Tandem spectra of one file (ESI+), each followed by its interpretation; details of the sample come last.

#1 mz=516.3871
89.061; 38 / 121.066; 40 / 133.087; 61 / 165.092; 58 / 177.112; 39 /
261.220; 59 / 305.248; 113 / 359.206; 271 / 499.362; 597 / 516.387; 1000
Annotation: Likely formula C28H50O7 ([M+NH4]+, ion C28H54NO7+). Estimated probability 0.97. Eluted at 1.8 min.
Chance of each structure for C28H50O7 [M+NH4]+: CCCCCCCCCCc1ccc(OCCOCCOCCOCCOCCOCCO)cc1: 20%; none of these: 80%
Peak assignments: m/z 516.387 precursor; m/z 499.362 C28H51O7+ (loss of NH3); m/z 359.206 C18H31O7+; m/z 261.220 C18H29O+; m/z 165.092 C10H13O2+; m/z 121.066 C8H9O+

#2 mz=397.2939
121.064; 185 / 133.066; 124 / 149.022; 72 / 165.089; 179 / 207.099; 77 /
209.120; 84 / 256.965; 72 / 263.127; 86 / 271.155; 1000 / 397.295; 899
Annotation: Composition C23H41O5+; not identified further. Another ion of the same compound would help confirm this. Estimated probability 0.92. Eluted at 1.6 min.
Peak assignments: m/z 397.295 precursor; m/z 271.155 C14H23O5+; m/z 149.022 C8H5O3+; m/z 121.064 C8H9O+

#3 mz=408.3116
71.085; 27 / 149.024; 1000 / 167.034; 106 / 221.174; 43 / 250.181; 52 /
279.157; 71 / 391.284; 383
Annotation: Likely formula C24H38O4 ([M+NH4]+, ion C24H42NO4+). Estimated probability 0.96. Eluted at 3.4 min.
Chance of each structure for C24H38O4 [M+NH4]+: Bis(2-ethylhexyl) terephthalate, CCCCC(CC)COC(=O)c1ccc(C(=O)OCC(CC)CCCC)cc1: 43%; bis(2-ethylhexyl) benzene-1,3-dicarboxylate, CCCCC(CC)COC(=O)c1cccc(C(=O)OCC(CC)CCCC)c1: 5%; none of these: 52%
Peak assignments: m/z 391.284 C24H39O4+ (loss of NH3); m/z 250.181 C15H24NO2+; m/z 221.174 C11H25O4+; m/z 167.034 C8H7O4+; m/z 149.024 C8H5O3+

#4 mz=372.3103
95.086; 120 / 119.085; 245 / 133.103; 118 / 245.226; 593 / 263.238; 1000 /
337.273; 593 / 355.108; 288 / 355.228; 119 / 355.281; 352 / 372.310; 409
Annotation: Lipid MG 18:2 (C21H38O4, [M+NH4]+); chains and positions are not fixed. Estimated probability 0.94. Eluted at 2.3 min.
Peak assignments: m/z 372.310 precursor; m/z 337.273 C21H37O3+ (loss of H2O + NH3); m/z 263.238 C18H31O+; m/z 245.226 C18H29+; m/z 119.085 C9H11+; m/z 95.086 C7H11+

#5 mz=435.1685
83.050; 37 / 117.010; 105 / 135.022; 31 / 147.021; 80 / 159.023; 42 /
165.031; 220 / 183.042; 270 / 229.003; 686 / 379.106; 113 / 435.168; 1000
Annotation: Likely formula C19H32O7P2 ([M+H]+, ion C19H33O7P2+). Estimated probability 0.95. Eluted at 2.0 min.
Chance of each structure for C19H32O7P2 [M+H]+: CC(C)(C)c1ccc(OP2OCC(CO)(COP(O)O)CO2)c(C(C)(C)C)c1 (in silico): 20%; none of these: 80%
Peak assignments: m/z 435.168 precursor; m/z 379.106 C15H25O7P2+ (loss of C4H8); m/z 229.003 C5H11O6P2+; m/z 165.031 C5H10O4P+; m/z 147.021 C5H8O3P+

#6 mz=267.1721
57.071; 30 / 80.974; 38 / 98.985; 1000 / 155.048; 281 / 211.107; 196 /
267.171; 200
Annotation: Tributyl phosphate, CCCCOP(=O)(OCCCC)OCCCC; C12H27O4P, [M+H]+. No standard was run. Estimated probability 0.92. Eluted at 1.2 min.
Chance of each structure for C12H27O4P [M+H]+: Tributyl phosphate, CCCCOP(=O)(OCCCC)OCCCC: 92%; none of these: 8%
Peak assignments: m/z 267.171 precursor; m/z 155.048 C4H12O4P+; m/z 98.985 H4O4P+

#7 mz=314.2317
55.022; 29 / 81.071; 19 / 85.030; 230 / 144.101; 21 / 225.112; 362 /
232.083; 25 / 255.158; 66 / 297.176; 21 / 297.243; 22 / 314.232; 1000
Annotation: Fragments are those of a acylcarnitine. Mass fits CAR 10:1, C17H31NO4, as [M+H]+. Eluted at 0.5 min.
Peak assignments: m/z 314.232 precursor; m/z 255.158 C14H23O4+ (loss of C3H9N); m/z 144.101 C7H14NO2+

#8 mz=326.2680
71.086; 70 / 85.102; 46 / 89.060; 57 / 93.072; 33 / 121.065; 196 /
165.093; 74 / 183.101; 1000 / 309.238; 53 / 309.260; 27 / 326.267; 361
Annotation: Likely formula C19H32O3 ([M+NH4]+, ion C19H36NO3+). Estimated probability 0.97. Eluted at 1.7 min.
Chance of each structure for C19H32O3 [M+NH4]+: 2-[2-[4-(2-methyloctan-2-yl)phenoxy]ethoxy]ethanol, CCCCCCC(C)(C)c1ccc(OCCOCCO)cc1: 13%; 2-[2-[4-(3,6-dimethylheptan-3-yl)phenoxy]ethoxy]ethanol, CCC(C)(CCC(C)C)c1ccc(OCCOCCO)cc1: 5%; 2-[2-(4-nonan-2-ylphenoxy)ethoxy]ethanol, CCCCCCCC(C)c1ccc(OCCOCCO)cc1: 4%; none of these: 78%
Peak assignments: m/z 326.267 precursor; m/z 183.101 C10H15O3+; m/z 121.065 C8H9O+; m/z 85.102 C6H13+; m/z 71.086 C5H11+

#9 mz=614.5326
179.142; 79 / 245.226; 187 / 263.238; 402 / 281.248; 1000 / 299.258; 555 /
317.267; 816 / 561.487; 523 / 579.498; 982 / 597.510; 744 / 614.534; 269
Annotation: Composition C36H72NO6+; not identified further. Estimated probability 0.95. Eluted at 3.0 min.
Peak assignments: m/z 614.534 precursor; m/z 597.510 C36H69O6+ (loss of NH3); m/z 579.498 C36H67O5+ (loss of H2O + NH3); m/z 561.487 C36H65O4+ (loss of 2 H2O + NH3); m/z 317.267 C18H37O4+; m/z 299.258 C18H35O3+; m/z 281.248 C18H33O2+; m/z 263.238 C18H31O+; m/z 245.226 C18H29+; m/z 179.142 C12H19O+

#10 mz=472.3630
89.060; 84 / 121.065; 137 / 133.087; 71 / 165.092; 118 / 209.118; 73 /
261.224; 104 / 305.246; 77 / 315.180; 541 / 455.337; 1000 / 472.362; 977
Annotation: Likely formula C26H46O6 ([M+NH4]+, ion C26H50NO6+). Estimated probability 0.98. Eluted at 1.8 min.
Peak assignments: m/z 472.362 precursor; m/z 455.337 C26H47O6+ (loss of NH3); m/z 315.180 C16H27O6+; m/z 209.118 C12H17O3+; m/z 165.092 C10H13O2+; m/z 121.065 C8H9O+

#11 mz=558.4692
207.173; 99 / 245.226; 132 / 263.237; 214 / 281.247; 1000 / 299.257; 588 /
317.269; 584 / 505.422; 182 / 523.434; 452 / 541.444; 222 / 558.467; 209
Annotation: Best ion formula, uncertain: C32H64NO6+. Estimated probability 0.89. Eluted at 1.8 min.
Peak assignments: m/z 558.467 precursor; m/z 541.444 C32H61O6+ (loss of NH3); m/z 523.434 C32H59O5+ (loss of H2O + NH3); m/z 505.422 C32H57O4+ (loss of 2 H2O + NH3); m/z 317.269 C18H37O4+; m/z 299.257 C18H35O3+; m/z 281.247 C18H33O2+; m/z 263.237 C18H31O+; m/z 245.226 C18H29+; m/z 207.173 C14H23O+

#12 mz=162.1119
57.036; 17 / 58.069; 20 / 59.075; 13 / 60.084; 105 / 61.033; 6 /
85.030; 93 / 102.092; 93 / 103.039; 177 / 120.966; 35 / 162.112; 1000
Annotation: Composition C7H16NO3+; not identified further. Estimated probability 1.00. Eluted at 0.4 min.
Peak assignments: m/z 162.112 precursor; m/z 103.039 C4H7O3+ (loss of C3H9N); m/z 102.092 C5H12NO+ (loss of C2H4O2); m/z 85.030 C4H5O2+ (loss of C3H11NO)

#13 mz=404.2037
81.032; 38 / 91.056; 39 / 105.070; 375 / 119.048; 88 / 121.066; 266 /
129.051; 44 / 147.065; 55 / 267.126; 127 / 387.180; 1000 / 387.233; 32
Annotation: Likely formula C22H26O6 ([M+NH4]+, ion C22H30NO6+). Estimated probability 0.98. Eluted at 0.6 min.
Chance of each structure for C22H26O6 [M+NH4]+: Cc1ccc(C2OC3COC(c4ccc(C)cc4)OC3C(C(O)CO)O2)cc1: 47%; Cc1cccc(C2OC3COC(c4cccc(C)c4)OC3C(C(O)CO)O2)c1: 6%; Cc1ccccc1C1OC2COC(c3ccccc3C)OC2C(C(O)CO)O1: 5%; Cc1ccc(C2OCC(C3OC(c4ccc(C)cc4)OC3C(O)CO)O2)cc1: 4%; none of these: 38%
Peak assignments: m/z 387.180 C22H27O6+ (loss of NH3); m/z 267.126 C17H17NO2+•; m/z 147.065 C6H11O4+; m/z 121.066 C8H9O+; m/z 119.048 C8H7O+; m/z 105.070 C8H9+

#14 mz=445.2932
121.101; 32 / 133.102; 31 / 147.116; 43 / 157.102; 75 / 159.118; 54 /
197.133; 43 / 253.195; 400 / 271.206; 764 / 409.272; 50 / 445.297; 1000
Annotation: Likely formula C27H40O5 ([M+H]+, ion C27H41O5+). Estimated probability 0.96. Eluted at 0.6 min.
Peak assignments: m/z 445.297 precursor; m/z 409.272 C27H37O3+ (loss of 2 H2O); m/z 271.206 C19H27O+; m/z 253.195 C19H25+; m/z 197.133 C15H17+; m/z 133.102 C10H13+; m/z 121.101 C9H13+

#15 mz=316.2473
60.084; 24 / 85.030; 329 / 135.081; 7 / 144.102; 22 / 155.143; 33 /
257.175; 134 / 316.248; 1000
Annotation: [M+H]+ of CAR 10:0, C17H33NO4; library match, given at the level the spectrum supports. The spectrum gives chain length, not branching or attachment site. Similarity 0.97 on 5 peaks. Eluted at 0.5 min.
Peak assignments: m/z 316.248 precursor; m/z 257.175 C14H25O4+ (loss of C3H9N); m/z 155.143 C10H19O+; m/z 144.102 C7H14NO2+

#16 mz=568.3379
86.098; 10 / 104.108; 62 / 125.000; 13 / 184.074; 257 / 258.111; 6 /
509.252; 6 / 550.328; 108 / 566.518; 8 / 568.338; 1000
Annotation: [M+H]+ of LPC 22:6, C30H50NO7P (rule-based lipid annotation). Double-bond position and branching are not determined. Eluted at 1.3 min.
Peak assignments: m/z 568.338 precursor; m/z 550.328 C30H49NO6P+ (loss of H2O); m/z 184.074 C5H15NO4P+; m/z 125.000 C2H6O4P+; m/z 104.108 C5H14NO+

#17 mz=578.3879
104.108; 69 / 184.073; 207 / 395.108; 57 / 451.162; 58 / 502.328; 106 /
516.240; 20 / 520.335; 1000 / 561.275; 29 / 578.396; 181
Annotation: No confident match or formula. Eluted at 1.3 min.

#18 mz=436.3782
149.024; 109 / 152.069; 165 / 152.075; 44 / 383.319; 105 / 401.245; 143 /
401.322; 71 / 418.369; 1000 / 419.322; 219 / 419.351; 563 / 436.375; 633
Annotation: Composition C27H50NO3+; not identified further. Estimated probability 0.91. Eluted at 3.1 min.
Peak assignments: m/z 436.375 precursor; m/z 419.351 C27H47O3+ (loss of NH3); m/z 418.369 C27H48NO2+ (loss of H2O)

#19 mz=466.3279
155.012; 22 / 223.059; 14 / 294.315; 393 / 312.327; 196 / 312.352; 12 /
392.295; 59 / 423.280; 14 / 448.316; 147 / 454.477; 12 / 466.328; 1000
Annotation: Likely formula C23H48NO6P ([M+H]+, ion C23H49NO6P+). Likely class: Glycerophospholipids. Estimated probability 0.98. Eluted at 2.9 min.
Peak assignments: m/z 466.328 precursor; m/z 448.316 C23H47NO5P+ (loss of H2O); m/z 392.295 C20H43NO4P+ (loss of C3H6O2); m/z 312.327 C20H42NO+; m/z 294.315 C20H40N+

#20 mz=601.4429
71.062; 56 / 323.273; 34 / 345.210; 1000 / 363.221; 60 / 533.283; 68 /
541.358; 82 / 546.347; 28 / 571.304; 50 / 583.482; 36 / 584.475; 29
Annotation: Unknown. Eluted at 2.2 min.

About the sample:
Source: Homo sapiens
Clinical group: metabolic syndrome
Material: plasma
Time: visit 3
Dataset: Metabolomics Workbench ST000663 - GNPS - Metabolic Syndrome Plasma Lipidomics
Keywords: Metabolomics Workbench, ST000663, MS analysis
